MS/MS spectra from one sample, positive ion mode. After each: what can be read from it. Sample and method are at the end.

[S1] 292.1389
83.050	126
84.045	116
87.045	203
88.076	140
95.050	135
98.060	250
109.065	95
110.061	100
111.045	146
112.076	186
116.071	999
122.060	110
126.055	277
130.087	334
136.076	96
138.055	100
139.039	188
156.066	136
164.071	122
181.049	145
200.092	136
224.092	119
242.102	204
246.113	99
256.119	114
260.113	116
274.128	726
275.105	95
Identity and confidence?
Ion formula C12H22NO7+; adduct and structure open. Confidence 0.99. Eluted at 1.0 min.
Peak assignments: 260.113 = C11H18NO6+ (CH4O lost); 256.119 = C12H18NO5+ (2 H2O lost); 242.102 = C11H16NO5+ (CH6O2 lost); 224.092 = C11H14NO4+ (CH8O3 lost); 200.092 = C9H14NO4+ (C3H8O3 lost); 181.049 = C9H9O4+; 164.071 = C9H10NO2+; 156.066 = C7H10NO3+; 139.039 = C7H7O3+; 138.055 = C7H8NO2+; 136.076 = C8H10NO+; 130.087 = C6H12NO2+; 126.055 = C6H8NO2+; 122.060 = C7H8NO+; 116.071 = C5H10NO2+; 112.076 = C6H10NO+; 111.045 = C6H7O2+; 110.061 = C6H8NO+; 109.065 = C7H9O+; 98.060 = C5H8NO+; 95.050 = C6H7O+; 88.076 = C4H10NO+; 87.045 = C4H7O2+; 84.045 = C4H6NO+; 83.050 = C5H7O+

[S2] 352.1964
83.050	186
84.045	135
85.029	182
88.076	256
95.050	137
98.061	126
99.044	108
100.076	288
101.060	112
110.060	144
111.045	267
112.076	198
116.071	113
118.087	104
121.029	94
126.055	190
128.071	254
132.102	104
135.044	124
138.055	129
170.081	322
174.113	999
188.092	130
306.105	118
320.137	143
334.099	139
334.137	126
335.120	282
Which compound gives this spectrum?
Ion C15H30NO8+, likely [M+H]+ of C15H29NO8; structure open. Likely class: Organooxygen compounds. Confidence 0.94. Eluted at 1.0 min.
Peak assignments: 188.092 = C8H14NO4+; 174.113 = C8H16NO3+; 170.081 = C8H12NO3+; 138.055 = C7H8NO2+; 135.044 = C8H7O2+; 132.102 = C6H14NO2+; 128.071 = C6H10NO2+; 126.055 = C6H8NO2+; 121.029 = C7H5O2+; 118.087 = C5H12NO2+; 116.071 = C5H10NO2+; 112.076 = C6H10NO+; 111.045 = C6H7O2+; 110.060 = C6H8NO+; 101.060 = C5H9O2+; 100.076 = C5H10NO+; 99.044 = C5H7O2+; 98.061 = C5H8NO+; 95.050 = C6H7O+; 88.076 = C4H10NO+; 85.029 = C4H5O2+; 84.045 = C4H6NO+; 83.050 = C5H7O+

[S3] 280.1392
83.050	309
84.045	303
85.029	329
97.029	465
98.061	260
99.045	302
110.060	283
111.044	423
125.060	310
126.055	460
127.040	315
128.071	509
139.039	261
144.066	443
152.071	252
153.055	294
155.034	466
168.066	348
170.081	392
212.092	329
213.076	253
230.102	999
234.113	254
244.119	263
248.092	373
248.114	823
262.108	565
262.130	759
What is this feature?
Ion C11H22NO7+, likely [M+H]+ of C11H21NO7; structure open. Confidence 0.84. Eluted at 0.9 min.
Peak assignments: 262.130 = C11H20NO6+ (H2O lost); 248.114 = C10H18NO6+ (CH4O lost); 244.119 = C11H18NO5+ (2 H2O lost); 230.102 = C10H16NO5+ (CH6O2 lost); 213.076 = C10H13O5+ (CH9NO2 lost); 212.092 = C10H14NO4+ (CH8O3 lost); 170.081 = C8H12NO3+; 168.066 = C8H10NO3+; 153.055 = C8H9O3+; 152.071 = C8H10NO2+; 144.066 = C6H10NO3+; 139.039 = C7H7O3+; 128.071 = C6H10NO2+; 127.040 = C6H7O3+; 126.055 = C6H8NO2+; 125.060 = C7H9O2+; 111.044 = C6H7O2+; 110.060 = C6H8NO+; 99.045 = C5H7O2+; 98.061 = C5H8NO+; 97.029 = C5H5O2+; 85.029 = C4H5O2+; 84.045 = C4H6NO+; 83.050 = C5H7O+

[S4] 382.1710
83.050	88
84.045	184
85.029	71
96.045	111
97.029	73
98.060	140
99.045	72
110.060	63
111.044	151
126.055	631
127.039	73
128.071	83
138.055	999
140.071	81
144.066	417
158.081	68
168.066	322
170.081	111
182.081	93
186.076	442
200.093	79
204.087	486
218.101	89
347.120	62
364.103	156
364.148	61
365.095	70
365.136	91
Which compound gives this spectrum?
Ion C15H28NO10+, likely [M+H]+ of C15H27NO10; structure open. Likely class: Organooxygen compounds. Confidence 0.98. Eluted at 1.0 min.
Peak assignments: 204.087 = C8H14NO5+; 200.093 = C9H14NO4+; 186.076 = C8H12NO4+; 182.081 = C9H12NO3+; 170.081 = C8H12NO3+; 168.066 = C8H10NO3+; 158.081 = C7H12NO3+; 144.066 = C6H10NO3+; 140.071 = C7H10NO2+; 138.055 = C7H8NO2+; 128.071 = C6H10NO2+; 127.039 = C6H7O3+; 126.055 = C6H8NO2+; 111.044 = C6H7O2+; 110.060 = C6H8NO+; 99.045 = C5H7O2+; 98.060 = C5H8NO+; 97.029 = C5H5O2+; 96.045 = C5H6NO+; 85.029 = C4H5O2+; 84.045 = C4H6NO+; 83.050 = C5H7O+

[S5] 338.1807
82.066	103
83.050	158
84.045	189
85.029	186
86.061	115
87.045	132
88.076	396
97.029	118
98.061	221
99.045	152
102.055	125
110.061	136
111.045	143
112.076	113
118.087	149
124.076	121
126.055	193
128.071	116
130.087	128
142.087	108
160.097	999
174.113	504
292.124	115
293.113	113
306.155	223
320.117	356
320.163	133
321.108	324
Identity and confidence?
Ion C14H28NO8+, likely [M+H]+ of C14H27NO8; structure open. Likely class: Organooxygen compounds. Confidence 0.97. Eluted at 1.0 min.
Peak assignments: 306.155 = C13H24NO7+ (CH4O lost); 174.113 = C8H16NO3+; 160.097 = C7H14NO3+; 142.087 = C7H12NO2+; 130.087 = C6H12NO2+; 128.071 = C6H10NO2+; 126.055 = C6H8NO2+; 124.076 = C7H10NO+; 118.087 = C5H12NO2+; 112.076 = C6H10NO+; 111.045 = C6H7O2+; 110.061 = C6H8NO+; 102.055 = C4H8NO2+; 99.045 = C5H7O2+; 98.061 = C5H8NO+; 97.029 = C5H5O2+; 88.076 = C4H10NO+; 87.045 = C4H7O2+; 86.061 = C4H8NO+; 85.029 = C4H5O2+; 84.045 = C4H6NO+; 83.050 = C5H7O+; 82.066 = C5H8N+

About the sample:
Source given for the study: environmental samples
Instrument: Q Exactive
Preparation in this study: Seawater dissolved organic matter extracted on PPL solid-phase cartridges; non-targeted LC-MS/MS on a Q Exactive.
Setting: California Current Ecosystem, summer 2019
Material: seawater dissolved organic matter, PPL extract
Extract: PPL solid-phase extraction
Title: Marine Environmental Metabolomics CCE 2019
